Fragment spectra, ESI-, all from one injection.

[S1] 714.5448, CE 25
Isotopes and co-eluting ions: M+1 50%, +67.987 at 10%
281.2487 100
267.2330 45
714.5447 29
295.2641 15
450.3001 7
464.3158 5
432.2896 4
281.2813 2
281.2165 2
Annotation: Ion formula C40H77NO7P-; adduct and structure open. RT 11.0 min.

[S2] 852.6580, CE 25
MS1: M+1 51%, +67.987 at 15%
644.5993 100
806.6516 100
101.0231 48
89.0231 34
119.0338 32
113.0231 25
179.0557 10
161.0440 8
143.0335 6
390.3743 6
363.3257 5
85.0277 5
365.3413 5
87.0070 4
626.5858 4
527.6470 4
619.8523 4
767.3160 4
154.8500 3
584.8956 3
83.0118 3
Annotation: Ion formula C49H90NO10-; adduct and structure open. RT 11.0 min.

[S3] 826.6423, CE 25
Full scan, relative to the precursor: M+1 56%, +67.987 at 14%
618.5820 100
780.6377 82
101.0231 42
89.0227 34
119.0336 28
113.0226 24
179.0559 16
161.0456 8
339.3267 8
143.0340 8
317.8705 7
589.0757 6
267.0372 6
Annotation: Ion formula C47H88NO10-; adduct and structure open. RT 11.0 min.

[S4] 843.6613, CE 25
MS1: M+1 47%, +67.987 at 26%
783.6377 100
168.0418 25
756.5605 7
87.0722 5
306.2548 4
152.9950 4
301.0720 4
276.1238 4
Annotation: SM 41:2;O2, C46H91N2O6P, [M+HCOO]-; sphingomyelin by its class-specific fragments. RT 11.1 min.

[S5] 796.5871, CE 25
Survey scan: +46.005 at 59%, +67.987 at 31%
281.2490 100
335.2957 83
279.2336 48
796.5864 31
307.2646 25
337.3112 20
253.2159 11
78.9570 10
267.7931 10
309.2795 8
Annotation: Likely formula C45H84NO8P ([M-H]-, ion C45H83NO8P-). RT 11.1 min.

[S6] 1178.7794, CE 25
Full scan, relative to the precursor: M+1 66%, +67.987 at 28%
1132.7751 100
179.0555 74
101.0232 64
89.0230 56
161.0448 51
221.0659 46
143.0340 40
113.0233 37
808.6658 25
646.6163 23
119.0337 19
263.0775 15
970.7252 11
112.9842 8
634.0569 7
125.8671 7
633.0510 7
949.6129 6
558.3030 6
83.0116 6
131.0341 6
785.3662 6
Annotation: Ion formula C61H112NO20-; adduct and structure open. RT 11.2 min.

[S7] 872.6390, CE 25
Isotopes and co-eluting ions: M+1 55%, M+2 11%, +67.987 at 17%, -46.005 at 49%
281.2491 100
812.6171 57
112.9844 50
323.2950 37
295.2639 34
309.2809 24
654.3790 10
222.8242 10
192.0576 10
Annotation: Fragments are those of a phosphatidylcholine. Mass fits PC 39:2, C47H90NO8P, as [M+HCOO]-. Only the total of carbons and double bonds is known. RT 11.2 min.

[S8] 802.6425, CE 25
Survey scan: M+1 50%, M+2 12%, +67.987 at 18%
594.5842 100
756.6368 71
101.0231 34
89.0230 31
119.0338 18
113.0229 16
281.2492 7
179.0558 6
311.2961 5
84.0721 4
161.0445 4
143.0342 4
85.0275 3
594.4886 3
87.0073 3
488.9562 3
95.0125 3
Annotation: Ion formula C45H88NO10-; adduct and structure open. Likely class: Sphingolipids. RT 11.3 min.

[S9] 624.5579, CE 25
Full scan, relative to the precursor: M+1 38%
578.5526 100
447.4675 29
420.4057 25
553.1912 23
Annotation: Ion formula C38H74NO5-; adduct and structure open. RT 11.3 min.

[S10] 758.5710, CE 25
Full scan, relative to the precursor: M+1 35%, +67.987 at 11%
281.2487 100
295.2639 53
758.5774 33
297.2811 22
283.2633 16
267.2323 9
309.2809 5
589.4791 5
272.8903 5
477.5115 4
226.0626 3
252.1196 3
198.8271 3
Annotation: Likely formula C42H82NO8P ([M-H]-, ion C42H81NO8P-). RT 11.5 min.

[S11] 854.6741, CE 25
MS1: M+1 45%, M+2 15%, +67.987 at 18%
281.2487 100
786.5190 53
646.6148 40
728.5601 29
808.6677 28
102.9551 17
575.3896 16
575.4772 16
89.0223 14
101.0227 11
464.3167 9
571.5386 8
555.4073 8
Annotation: Ion formula C49H92NO10-; adduct and structure open. RT 11.5 min.

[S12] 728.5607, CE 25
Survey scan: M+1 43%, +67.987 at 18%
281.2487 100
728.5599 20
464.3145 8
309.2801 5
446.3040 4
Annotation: Ion formula C41H79NO7P-; adduct and structure open. RT 11.6 min.

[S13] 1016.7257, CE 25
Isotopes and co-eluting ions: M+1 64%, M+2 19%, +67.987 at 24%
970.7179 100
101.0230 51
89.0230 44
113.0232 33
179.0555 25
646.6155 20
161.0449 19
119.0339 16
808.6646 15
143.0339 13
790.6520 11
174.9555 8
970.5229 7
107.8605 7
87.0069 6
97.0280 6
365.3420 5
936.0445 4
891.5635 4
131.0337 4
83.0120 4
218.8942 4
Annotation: Ion formula C55H102NO15-; adduct and structure open. RT 11.6 min.

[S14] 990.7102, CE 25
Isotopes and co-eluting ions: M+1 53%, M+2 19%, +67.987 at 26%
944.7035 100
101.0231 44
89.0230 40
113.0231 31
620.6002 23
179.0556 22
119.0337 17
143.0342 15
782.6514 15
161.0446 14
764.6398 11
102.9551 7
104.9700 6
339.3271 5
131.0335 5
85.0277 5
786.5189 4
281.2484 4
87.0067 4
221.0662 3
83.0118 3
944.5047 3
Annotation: Ion formula C53H100NO15-; adduct and structure open. Likely class: Sphingolipids. RT 11.6 min.

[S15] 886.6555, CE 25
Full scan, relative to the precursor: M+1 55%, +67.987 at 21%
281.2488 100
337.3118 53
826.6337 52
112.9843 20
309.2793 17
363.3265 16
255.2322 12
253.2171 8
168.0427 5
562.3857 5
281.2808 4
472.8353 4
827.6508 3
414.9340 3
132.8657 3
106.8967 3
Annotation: Level 3: PC 18:1_22:1 | C48H92NO8P | [M+HCOO]-. Double-bond positions are not determined. RT 11.8 min.

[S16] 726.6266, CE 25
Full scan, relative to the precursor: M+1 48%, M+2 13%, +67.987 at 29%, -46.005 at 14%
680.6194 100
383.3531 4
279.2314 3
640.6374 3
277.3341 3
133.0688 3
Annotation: Ion formula C43H84NO7-; adduct and structure open. Likely class: Sphingolipids. RT 11.8 min.

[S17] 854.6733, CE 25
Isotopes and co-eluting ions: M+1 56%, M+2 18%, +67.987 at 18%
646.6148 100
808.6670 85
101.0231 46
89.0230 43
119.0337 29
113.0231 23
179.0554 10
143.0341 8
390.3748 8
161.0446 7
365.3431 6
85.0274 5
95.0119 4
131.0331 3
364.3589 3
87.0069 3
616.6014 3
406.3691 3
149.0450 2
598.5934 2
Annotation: Ion formula C49H92NO10-; adduct and structure open. RT 12.0 min.

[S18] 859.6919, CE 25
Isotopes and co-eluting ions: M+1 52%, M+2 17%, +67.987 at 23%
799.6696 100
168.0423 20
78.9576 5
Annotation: Ion formula C48H96N2O8P-; adduct and structure open. RT 12.0 min.

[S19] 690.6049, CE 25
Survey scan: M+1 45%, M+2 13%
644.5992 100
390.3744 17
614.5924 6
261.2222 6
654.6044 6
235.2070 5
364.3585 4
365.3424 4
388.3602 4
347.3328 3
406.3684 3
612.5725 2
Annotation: Ion formula C43H80NO5-; adduct and structure open. RT 12.0 min.

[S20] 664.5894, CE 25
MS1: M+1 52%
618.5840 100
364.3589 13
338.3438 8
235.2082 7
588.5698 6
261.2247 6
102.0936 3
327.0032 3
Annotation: Ion formula C41H78NO5-; adduct and structure open. Likely class: Fatty Acyls. RT 12.1 min.

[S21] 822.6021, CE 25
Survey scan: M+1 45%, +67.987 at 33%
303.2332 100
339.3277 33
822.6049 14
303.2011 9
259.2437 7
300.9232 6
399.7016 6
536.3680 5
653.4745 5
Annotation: Likely formula C47H86NO8P ([M-H]-, ion C47H85NO8P-). RT 12.1 min.

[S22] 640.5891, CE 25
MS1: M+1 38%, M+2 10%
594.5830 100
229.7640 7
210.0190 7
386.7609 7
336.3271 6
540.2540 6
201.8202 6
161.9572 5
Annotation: Ion formula C39H78NO5-; adduct and structure open. RT 12.3 min.

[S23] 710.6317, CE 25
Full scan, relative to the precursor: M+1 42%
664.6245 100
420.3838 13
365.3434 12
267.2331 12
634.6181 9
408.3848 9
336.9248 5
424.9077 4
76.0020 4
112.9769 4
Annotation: Ion formula C43H84NO6-; adduct and structure open. RT 12.4 min.

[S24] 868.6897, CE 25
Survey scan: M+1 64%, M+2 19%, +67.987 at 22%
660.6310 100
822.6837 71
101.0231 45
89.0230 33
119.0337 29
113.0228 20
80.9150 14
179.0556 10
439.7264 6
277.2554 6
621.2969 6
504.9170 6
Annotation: Ion formula C50H94NO10-; adduct and structure open. RT 12.4 min.

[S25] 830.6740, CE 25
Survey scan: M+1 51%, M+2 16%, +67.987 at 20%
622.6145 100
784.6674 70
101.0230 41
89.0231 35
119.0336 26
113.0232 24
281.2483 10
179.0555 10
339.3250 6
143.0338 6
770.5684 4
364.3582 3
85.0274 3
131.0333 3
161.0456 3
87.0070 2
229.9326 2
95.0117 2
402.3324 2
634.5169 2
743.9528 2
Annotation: Ion formula C47H92NO10-; adduct and structure open. RT 12.4 min.

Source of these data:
Acquired on: Thermo Q Exactive Orbitrap
Preparation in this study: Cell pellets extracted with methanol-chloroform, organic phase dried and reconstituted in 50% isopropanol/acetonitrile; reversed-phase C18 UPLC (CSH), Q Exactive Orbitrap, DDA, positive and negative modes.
Method: negative ion mode
Run type: pooled QC
Sample: material: Renal cancer cells (RCC4); sample source: Renal cancer cells (RCC4) Factor Value[Ion
Project: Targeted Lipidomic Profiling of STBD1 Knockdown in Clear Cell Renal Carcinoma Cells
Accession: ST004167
